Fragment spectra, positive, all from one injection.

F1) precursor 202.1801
84.081   17 C5H10N+, 84.960   56, 85.065   12 C5H9O+, 98.975   10, 102.091   100 C5H12NO+, 110.974   7, 131.002   9, 134.978   7, 149.012   7, 202.181   35 precursor
Assignment: Ion C11H24NO2+, likely [M+H]+ of C11H23NO2; structure open. (p = 0.93). RT = 0.2 min.
Candidates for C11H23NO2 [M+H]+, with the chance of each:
4-Hydroxy-1-(2-hydroxyethyl)-2,2,6,6-tetramethylpiperidine, CC1(C)CC(O)CC(C)(C)N1CCO 0.44
something else 0.56

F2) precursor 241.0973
158.059   5, 172.039   13 C10H6NO2+ (loss of C4H7N), 185.071   7 C11H9N2O+ (loss of C3H4O), 190.050   7, 213.066   100 C12H9N2O2+ (loss of C2H4), 213.103   8 C13H13N2O+ (loss of CO), 214.068   10, 241.097   88 precursor
Assignment: Ion C14H13N2O2+, likely [M+H]+ of C14H12N2O2; structure open. (p = 0.92). RT = 2.6 min

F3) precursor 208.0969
80.050   38 C5H6N+, 94.065   37 C6H8N+, 108.044   100 C6H6NO+, 118.065   32 C8H8N+ (loss of C3H6O3), 120.081   95 C8H10N+ (loss of C3H4O3), 122.059   21 C7H8NO+ (loss of C4H6O2), 148.076   18 C9H10NO+ (loss of C2H4O2), 150.091   20 C9H12NO+ (loss of C2H2O2), 162.090   25, 165.055   26 C9H9O3+ (loss of C2H5N)
Assignment: Ion formula C11H14NO3+; adduct and structure open. (p = 0.98). RT = 2.6 min

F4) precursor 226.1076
80.050   36 C5H6N+, 106.065   45 C7H8N+, 108.044   68 C6H6NO+, 120.080   69 C8H10N+, 122.060   19 C7H8NO+, 122.095   22 C8H12N+, 134.096   32 C9H12N+ (loss of C2H4O4), 150.091   100 C9H12NO+ (loss of C2H4O3), 162.092   20 C10H12NO+ (loss of CH2O2 + H2O), 180.102   81 C10H14NO2+ (loss of CH2O2)
Assignment: Ion C11H16NO4+, likely [M+H]+ of C11H15NO4; structure open. (p = 0.99). RT = 2.7 min

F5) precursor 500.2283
122.060   8 C7H8NO+, 148.038   56 C8H6NO2+, 202.049   29 C11H8NO3+, 203.054   7, 265.121   7 C18H17O2+, 283.133   8 C18H19O3+, 299.110   8, 318.110   7 C17H18O6+•, 482.217   14 C27H32NO7+ (loss of H2O), 500.228   100 precursor
Assignment: Ion C27H34NO8+, likely [M+H]+ of C27H33NO8; structure open. Class: Steroids and steroid derivatives. (p = 0.95). RT = 3.0 min.
Candidates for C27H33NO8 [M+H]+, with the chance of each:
1,11-dideacetyl pyripyropene A, CC(=O)OC1CC2C(C)(CO)C(O)CCC2(C)C2C(O)c3c(cc(-c4cccnc4)oc3=O)OC12C 0.10
COC1OCC2(C)C(CCC3(C)C2CC(O)C2(C)Oc4cc(-c5cccnc5)oc(=O)c4C(O)C32)O1 0.06
CC(=O)OCC1(C)C(O)CCC2(C)C1CC(O)C1(C)Oc3cc(-c4cccnc4)oc(=O)c3C(O)C21 (in silico) 0.06
something else 0.78

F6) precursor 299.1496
129.069   100 C10H9+, 131.085   65 C10H11+, 141.069   80 C11H9+, 145.100   55 C11H13+, 155.085   90 C12H11+, 157.101   55 C12H13+, 171.118   87, 173.132   64 C13H17+, 183.117   80 C14H15+, 201.128   80
Assignment: Ion C15H23O6+, likely [M+H]+ of C15H22O6; structure open. (p = 0.94). RT = 3.1 min

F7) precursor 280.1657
121.076   100 C7H9N2+, 122.079   7, 123.091   18, 139.086   61 C7H11N2O+, 149.071   39 C8H9N2O+, 152.033   6, 163.049   11, 167.081   6 C8H11N2O2+, 234.160   7 C13H20N3O+ (loss of CH2O2), 280.166   11 precursor
Assignment: Ion C14H22N3O3+, likely [M+H]+ of C14H21N3O3; structure open. (p = 0.98). RT = 3.1 min.
Candidates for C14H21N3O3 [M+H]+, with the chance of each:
Cc1nc(C)c(C(=O)NC(CC(C)C)C(=O)O)nc1C 0.06
CCC(C)C(NC(=O)c1nc(C)c(C)nc1C)C(=O)O 0.04
something else 0.90

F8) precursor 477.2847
147.079   36 C10H11O+, 159.117   22 C12H15+, 263.143   21, 281.153   33, 293.192   28, 299.165   100 C19H23O3+, 311.201   44 C21H27O2+, 317.175   49 C19H25O4+, 401.233   28 C24H33O5+ (loss of C3H8O2), 459.275   36 C27H39O6+ (loss of H2O)
Assignment: Ion formula C27H41O7+; adduct and structure open. (p = 0.98). RT = 3.3 min

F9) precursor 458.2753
99.044   4 C5H7O2+, 101.023   5 C4H5O3+, 123.117   13 C9H15+, 129.054   10 C6H9O3+, 173.081   22 C8H13O4+, 190.108   4 C8H16NO4+, 230.139   100 C11H20NO4+, 231.141   11, 256.153   5 C13H22NO4+, 458.276   10 precursor
Assignment: Ion C23H40NO8+, likely [M+H]+ of C23H39NO8; structure open. Class: Carboxylic acids and derivatives. (p = 0.93). RT = 3.4 min.
Candidates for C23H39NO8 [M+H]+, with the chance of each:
CCOC(=O)CCC(=O)OCCN1C(C)(C)CC(OC(=O)CCC(=O)OCC)CC1(C)C (in silico) 0.22
something else 0.78

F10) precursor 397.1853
159.081   18 C11H11O+, 183.117   15 C14H15+, 209.132   11 C16H17+, 211.112   100 C15H15O+, 213.129   25, 227.142   24 C16H19O+, 237.124   11, 241.162   15, 255.137   40 C17H19O2+, 273.150   15
Assignment: Ion C20H29O8+, likely [M+H]+ of C20H28O8; structure open. (p = 0.95). RT = 3.4 min

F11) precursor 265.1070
83.050   72 C5H7O+, 128.062   22 C10H8+•, 131.085   45 C10H11+, 139.038   100 C7H7O3+, 143.085   25 C11H11+, 159.081   29 C11H11O+, 160.087   33, 188.082   38 C12H12O2+•, 203.106   65 C13H15O2+ (loss of CH2O3), 219.102   21
Assignment: Ion C14H17O5+, likely [M+H]+ of C14H16O5; structure open. (p = 0.96). RT = 3.6 min.
Candidates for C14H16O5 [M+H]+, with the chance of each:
Infectopyrone, COc1cc(C(C)=CC(C)=CC(=O)O)oc(=O)c1C 0.19
something else 0.81

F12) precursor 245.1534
105.070   48 C8H9+, 117.070   63 C9H9+, 119.085   46 C9H11+, 129.070   79 C10H9+, 131.085   100 C10H11+, 143.085   52 C11H11+, 145.100   47 C11H13+, 157.102   75 C12H13+ (loss of C4H8O2), 171.116   41 C13H15+ (loss of C3H6O2), 199.147   62 C15H19+ (loss of CH2O2)
Assignment: Ion formula C16H21O2+; adduct and structure open. (p = 1.00). RT = 3.6 min

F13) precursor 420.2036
130.065   10 C9H8N+, 157.076   9 C10H9N2+, 192.063   8, 193.075   6, 198.128   6 C14H16N+, 320.114   100 C17H14N5O2+, 321.117   18, 373.162   4, 389.185   5
Assignment: Ion C23H26N5O3+, likely [M+H]+ of C23H25N5O3; structure open. Class: Indoles and derivatives. (p = 0.98). RT = 3.7 min.
Candidates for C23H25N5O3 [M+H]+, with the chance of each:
roquefortine F, C=CC(C)(C)C12CC3C(O)=NC(=Cc4c[nH]cn4)C(=O)N3C1N(OC)c1ccccc12 0.21
Roquefortine I, C=CC(C)(C)C12CC3(OC)C(=O)NC(=Cc4cnc[nH]4)C(=O)N3C1Nc1ccccc12 0.17
something else 0.62

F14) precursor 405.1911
125.023   47 C6H5O3+, 139.039   100 C7H7O3+, 143.085   20 C11H11+, 191.070   26 C11H11O3+, 203.108   25, 217.086   36 C13H13O3+, 231.102   74 C14H15O3+, 259.097   67 C15H15O4+, 277.108   25, 405.192   67 precursor
Assignment: Ion C22H29O7+, likely [M+H]+ of C22H28O7; structure open. (p = 0.94). RT = 3.7 min.
Candidates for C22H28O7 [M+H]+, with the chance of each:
Asteltoxin C, COc1cc(=O)oc(C=CC=CC=CC2OC3OC(C)C(C)(O)C3(C)C2O)c1C 0.12
something else 0.88

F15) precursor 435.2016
125.095   22 C8H13O+, 139.040   100 C7H7O3+, 191.070   38 C11H11O3+, 193.087   23, 205.086   58 C12H13O3+, 247.096   31 C14H15O4+, 313.108   38, 315.123   47 C18H19O5+, 373.227   22, 435.203   57 precursor
Assignment: Ion C23H31O8+, likely [M+H]+ of C23H30O8; structure open. (p = 0.95). RT = 3.7 min.
Candidates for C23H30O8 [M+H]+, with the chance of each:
Asteltoxin B, CCC1OC2OC(C3OC3C=CC=Cc3oc(=O)cc(OC)c3C)C(O)C2(C)C1(C)O 0.16
CCC1OC2OC3C(O)C(C=CC=Cc4oc(=O)cc(OC)c4C)OC3C2(C)C1(C)O 0.07
CCC1OC2(C)C(O)C(C3OC3C=CC=Cc3oc(=O)cc(OC)c3C)OC1(C)C2O (in silico) 0.07
something else 0.70

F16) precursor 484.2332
148.040   42 C8H6NO2+, 190.049   6 C10H8NO3+, 202.050   44 C11H8NO3+, 203.054   9, 204.150   14 C14H20O+•, 205.157   7, 267.140   5, 285.149   6 C18H21O3+, 466.223   12 C27H32NO6+ (loss of H2O), 484.233   100 precursor
Assignment: Ion C27H34NO7+, likely [M+H]+ of C27H33NO7; structure open. (p = 0.92). RT = 3.7 min.
Candidates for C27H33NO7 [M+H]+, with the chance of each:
13-dehydroxy-1,11-deacetylpyripyropene A, CC(=O)OC1CC2C(C)(CO)C(O)CCC2(C)C2Cc3c(cc(-c4cccnc4)oc3=O)OC12C 0.07
CC(=O)OC1CCC2(C)C(CC(O)C3(C)Oc4cc(-c5cccnc5)oc(=O)c4C(O)C23)C1(C)C 0.07
CC(=O)OCC1(C)C(O)CCC2(C)C3C(O)c4c(cc(-c5cccnc5)oc4=O)OC3(C)CCC12 (in silico) 0.06
something else 0.80

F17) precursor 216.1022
115.054   4 C9H7+, 142.065   10 C10H8N+ (loss of C3H6O2), 168.081   12 C12H10N+ (loss of CH4O2), 170.061   42 C11H8NO+ (loss of C2H6O), 170.096   100 C12H12N+ (loss of CH2O2), 171.098   9, 198.092   58, 199.094   7
Assignment: Ion C13H14NO2+, likely [M+H]+ of C13H13NO2; structure open. (p = 0.98). RT = 3.8 min

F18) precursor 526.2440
136.076   2 C8H10NO+, 145.100   6, 148.039   34 C8H6NO2+, 149.042   4, 187.147   7 C14H19+, 190.050   2 C10H8NO3+, 202.050   33 C11H8NO3+, 203.055   7, 241.158   2 C17H21O+, 526.244   100 precursor
Assignment: Ion C29H36NO8+, likely [M+H]+ of C29H35NO8; structure open. (p = 0.94). RT = 3.8 min.
Candidates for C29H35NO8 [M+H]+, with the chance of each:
CC(=O)OCC1(C)C(OC(C)=O)CCC2(C)C3C(O)c4c(cc(-c5cccnc5)oc4=O)OC3(C)CCC12 0.45
something else 0.55

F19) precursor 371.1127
111.045   5, 123.042   5, 123.081   7, 285.040   100 C15H9O6+ (loss of C5H10O), 286.043   22, 287.047   5, 311.056   40 C17H11O6+ (loss of C3H8O), 312.058   9, 353.102   18 C20H17O6+ (loss of H2O), 354.107   5
Assignment: Ion C20H19O7+, likely [M+H]+ of C20H18O7; structure open. (p = 0.94). RT = 4.0 min.
Candidates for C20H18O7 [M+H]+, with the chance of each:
Norsolorinic acid, CCCCCC(=O)c1c(O)cc2c(c1O)C(=O)c1c(O)cc(O)cc1C2=O 0.39
5'-epi-averufanin, CC1CCCC(c2c(O)cc3c(c2O)C(=O)c2c(O)cc(O)cc2C3=O)O1 0.37
CC(O)CCC1COc2cc3c(c(O)c21)C(=O)c1c(O)cc(O)cc1C3=O 0.04
something else 0.20

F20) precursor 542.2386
122.059   5 C7H8NO+, 148.039   21 C8H6NO2+, 202.050   17 C11H8NO3+, 253.121   4, 265.122   4 C18H17O2+, 283.133   8 C18H19O3+, 346.145   4, 404.187   4, 464.206   4, 542.238   100 precursor
Assignment: [M+H]+ of C29H35NO9. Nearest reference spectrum 7-deacetylpyripyropene A, CC(=O)OCC1(C)C(OC(C)=O)CCC2(C)C1CC(O)C1(C)Oc3cc(-c4cccnc4)oc(=O)c3C(O)C21; the fit is partial, so an isomer is as likely. RT = 4.0 min

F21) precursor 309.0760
265.050   45 C16H9O4+ (loss of C2H4O), 266.056   22 C16H10O4+•, 281.080   7 C17H13O4+ (loss of CO), 293.047   4, 294.053   100 C17H10O5+•, 295.055   17, 309.076   47 precursor
Assignment: Ion formula C18H13O5+; adduct and structure open. Class: Benzopyrans. (p = 1.00). RT = 4.2 min

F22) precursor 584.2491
106.028   8 C6H4NO+, 148.039   25 C8H6NO2+, 202.050   20 C11H8NO3+, 239.143   7 C17H19O+, 265.122   14 C18H17O2+, 283.133   12 C18H19O3+, 318.114   8, 386.176   10 C25H24NO3+, 404.186   8 C25H26NO4+, 584.250   100 precursor
Assignment: C31H37NO10, [M+H]+: Pyripyropene A or an isomer (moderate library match). CC(=O)OCC1(C)C(OC(C)=O)CCC2(C)C1CC(OC(C)=O)C1(C)Oc3cc(-c4cccnc4)oc(=O)c3C(O)C21. Compound class: Steroids and steroid derivatives. RT = 4.3 min

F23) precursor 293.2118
91.054   48 C7H7+, 93.070   100 C7H9+, 105.070   62 C8H9+, 107.084   44 C8H11+, 119.086   53 C9H11+, 121.100   49 C9H13+, 131.086   35 C10H11+, 133.102   86 C10H13+, 147.118   62, 151.111   47 C10H15O+
Assignment: Ion formula C18H29O3+; adduct and structure open. (p = 1.00). RT = 4.3 min

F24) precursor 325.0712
281.045   44 C16H9O5+ (loss of C2H4O), 282.051   21, 297.077   6, 310.048   100 C17H10O6+•, 311.051   19, 325.071   64 precursor
Assignment: Neutral formula C18H12O6 ([M+H]+); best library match Sterigmatocystin, SMILES COc1cc2c(c3oc4cccc(O)c4c(=O)c13)C1C=COC1O2. Belongs to Phenylpropanoids and polyketides > Sterigmatocystins. RT = 4.5 min

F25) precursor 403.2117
139.039   100 C7H7O3+, 143.087   14, 147.079   16 C10H11O+, 151.075   15 C9H11O2+, 167.070   18 C9H11O3+, 191.070   22 C11H11O3+, 205.086   14 C12H13O3+, 283.134   16 C18H19O3+, 301.145   33, 403.214   17 precursor
Assignment: Ion C23H31O6+, likely [M+H]+ of C23H30O6; structure open. (p = 0.92). RT = 4.5 min

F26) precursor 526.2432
122.060   6 C7H8NO+, 148.039   28 C8H6NO2+, 187.149   5 C14H19+, 202.050   29 C11H8NO3+, 203.055   5, 267.138   11 C18H19O2+, 285.148   13 C18H21O3+, 388.192   6 C25H26NO3+, 406.203   5, 526.243   100 precursor
Assignment: Ion C29H36NO8+, likely [M+H]+ of C29H35NO8; structure open. Class: Steroids and steroid derivatives. (p = 0.77). RT = 4.5 min.
Candidates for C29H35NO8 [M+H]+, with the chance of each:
CC(=O)OCC1(C)C(OC(C)=O)CCC2(C)C3C(O)c4c(cc(-c5cccnc5)oc4=O)OC3(C)CCC12 0.35
CC1(COC(=O)C2CC2)C(O)CCC2(C)C1CC(O)C1(C)Oc3cc(-c4cccnc4)oc(=O)c3C(O)C21 0.07
something else 0.58

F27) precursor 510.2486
133.101   4 C10H13+, 148.039   15 C8H6NO2+, 189.163   8 C14H21+, 202.050   60 C11H8NO3+, 203.053   8, 510.249   100 precursor
Assignment: Ion formula C29H36NO7+; adduct and structure open. Class: Steroids and steroid derivatives. (p = 1.00). RT = 4.5 min

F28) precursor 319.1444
91.054   84 C7H7+, 132.080   100 C9H10N+, 133.084   9, 201.102   27 C12H13N2O+, 205.101   7 C16H13+, 219.104   10 C16H13N+•, 234.128   21 C17H16N+ (loss of C3H3NO2), 291.150   45 C19H19N2O+ (loss of CO), 292.153   9, 319.144   13 precursor
Assignment: Ion C20H19N2O2+, likely [M+H]+ of C20H18N2O2; structure open. Class: Diazines. (p = 0.97). RT = 4.7 min.
Candidates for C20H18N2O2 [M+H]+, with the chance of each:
3,6-dibenzylidene-1,4-dimethylpiperazine-2,5-dione, Cn1c(=O)c(=Cc2ccccc2)n(C)c(=O)c1=Cc1ccccc1 0.48
something else 0.52

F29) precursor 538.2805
109.101   3 C8H13+, 123.080   4, 133.102   7 C10H13+, 137.059   3 C8H9O2+, 148.039   15 C8H6NO2+, 189.165   11, 202.050   66 C11H8NO3+, 203.054   10, 235.130   4, 538.280   100 precursor
Assignment: Ion C31H40NO7+, likely [M+H]+ of C31H39NO7; structure open. Class: Steroids and steroid derivatives. (p = 0.95). RT = 5.0 min

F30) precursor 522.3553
97.063   5, 104.106   22 C5H14NO+, 123.079   6, 125.002   5, 181.084   7, 184.073   100 C5H15NO4P+, 235.133   5 C14H19O3+, 258.110   5 C8H21NO6P+, 504.345   5 C26H51NO6P+ (loss of H2O), 522.357   12 precursor
Assignment: Fragments are those of a lysophosphatidylcholine. Mass fits LPC 18:1, C26H52NO7P, as [M+H]+. RT = 5.1 min

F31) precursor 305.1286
117.057   10, 118.065   36 C8H8N+, 132.080   8 C9H10N+, 187.086   100 C11H11N2O+, 188.090   10, 212.058   10, 277.134   9 C18H17N2O+ (loss of CO), 289.097   15 C18H13N2O2+ (loss of CH4), 290.105   18 C18H14N2O2+•, 305.129   23 precursor
Assignment: Ion C19H17N2O2+, likely [M+H]+ of C19H16N2O2; structure open. Class: Diazines. (p = 0.96). RT = 5.2 min.
Candidates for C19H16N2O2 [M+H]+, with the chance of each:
3,6-dibenzylidene-5-methoxypyrazin-2-one, COc1nc(=Cc2ccccc2)c(=O)[nH]c1=Cc1ccccc1 0.48
3,6-dibenzylidene-1-methylpiperazine-2,5-dione, Cn1c(=Cc2ccccc2)c(O)nc(=Cc2ccccc2)c1=O 0.04
something else 0.48

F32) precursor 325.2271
109.102   4 C8H13+, 123.081   10, 148.073   4, 176.107   28 C11H14NO+, 281.165   100 C18H21N2O+ (loss of C3H8), 282.167   15, 283.171   5, 296.188   14 C19H24N2O+•, 325.228   18 precursor
Assignment: Ion formula C21H29N2O+; adduct and structure open. (p = 0.99). RT = 5.2 min

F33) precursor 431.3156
133.101   9 C10H13+, 147.116   14 C11H15+, 157.102   23 C12H13+, 159.116   17 C12H15+, 175.112   14 C12H15O+, 253.195   78 C19H25+, 254.198   17, 271.206   100 C19H27O+, 272.208   21, 413.306   16
Assignment: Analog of diosgenin (CC1CCC2(OC1)OC1CC3C4CC=C5CC(O)CCC5(C)C4CCC3(C)C1C2C); mass difference +15.9949, +O. That gives C27H42O4 ([M+H]+). Likely change: an extra oxygen (hydroxylated or oxidized form). Treat the relationship as a lead only. RT = 5.2 min

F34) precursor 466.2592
135.117   4 C10H15+, 148.039   20 C8H6NO2+, 191.180   9 C14H23+, 202.050   83 C11H8NO3+, 203.053   11, 466.260   100 precursor
Assignment: Ion C28H36NO5+, likely [M+H]+ of C28H35NO5; structure open. Class: Naphthopyrans. (p = 0.99). RT = 5.2 min.
Candidates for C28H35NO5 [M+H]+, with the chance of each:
Pyripyropene F, CCC(=O)OC1CCC2(C)C3Cc4c(cc(-c5cccnc5)oc4=O)OC3(C)CCC2C1(C)C 0.49
CCC1(C)C(OC(C)=O)CCC2(C)C3Cc4c(cc(-c5cccnc5)oc4=O)OC3(C)CCC12 0.10
something else 0.41

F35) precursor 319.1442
91.054   18 C7H7+, 130.065   7 C9H8N+, 131.072   9, 132.080   36 C9H10N+, 201.102   100 C12H13N2O+, 202.106   12, 291.150   36 C19H19N2O+ (loss of CO), 303.113   15 C19H15N2O2+ (loss of CH4), 304.120   13 C19H16N2O2+•, 319.145   17 precursor
Assignment: Ion C20H19N2O2+, likely [M+H]+ of C20H18N2O2; structure open. Class: Diazines. (p = 0.92). RT = 5.3 min.
Candidates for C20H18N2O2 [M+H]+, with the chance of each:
3,6-dibenzylidene-1,4-dimethylpiperazine-2,5-dione, Cn1c(=O)c(=Cc2ccccc2)n(C)c(=O)c1=Cc1ccccc1 0.12
3,6-dibenzylidene-5-methoxy-1-methylpyrazin-2-one, COc1nc(=Cc2ccccc2)c(=O)n(C)c1=Cc1ccccc1 (in silico) 0.12
something else 0.76

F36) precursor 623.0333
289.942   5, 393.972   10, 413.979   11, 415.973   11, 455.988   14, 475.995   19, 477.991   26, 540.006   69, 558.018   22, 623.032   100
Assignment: Unassigned. RT = 5.4 min

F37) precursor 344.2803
81.070   9 C6H9+, 88.040   14 C3H6NO2+, 95.084   18 C7H11+, 106.050   100 C3H8NO3+, 109.102   11 C8H13+, 123.081   8, 123.115   7, 129.070   8 C10H9+, 143.087   9, 326.268   12 C19H36NO3+ (loss of H2O)
Assignment: Ion formula C19H38NO4+; adduct and structure open. Class: Carboxylic acids and derivatives. (p = 1.00). RT = 5.5 min

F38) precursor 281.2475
81.071   45 C6H9+, 83.086   45 C6H11+, 95.085   100 C7H11+, 97.101   34 C7H13+, 109.101   50 C8H13+, 121.101   30 C9H13+, 123.080   34, 133.102   44 C10H13+, 147.117   43 C11H15+, 161.131   34
Assignment: Ion formula C18H33O2+; adduct and structure open. Class: Fatty Acyls. (p = 1.00). RT = 6.0 min

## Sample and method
Organism or sample type: Pyrenochaetopsis leptospora
Instrument: impact HD
Study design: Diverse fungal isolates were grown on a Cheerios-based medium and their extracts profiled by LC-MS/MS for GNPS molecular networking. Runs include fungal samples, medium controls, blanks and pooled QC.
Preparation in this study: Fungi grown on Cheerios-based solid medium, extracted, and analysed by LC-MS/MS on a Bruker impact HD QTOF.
This injection: medium: Cheerios-based medium; material: fungal culture extract
Data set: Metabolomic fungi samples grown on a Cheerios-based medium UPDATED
Tags: Metabolomic, fungi, Microbes, Cheerios
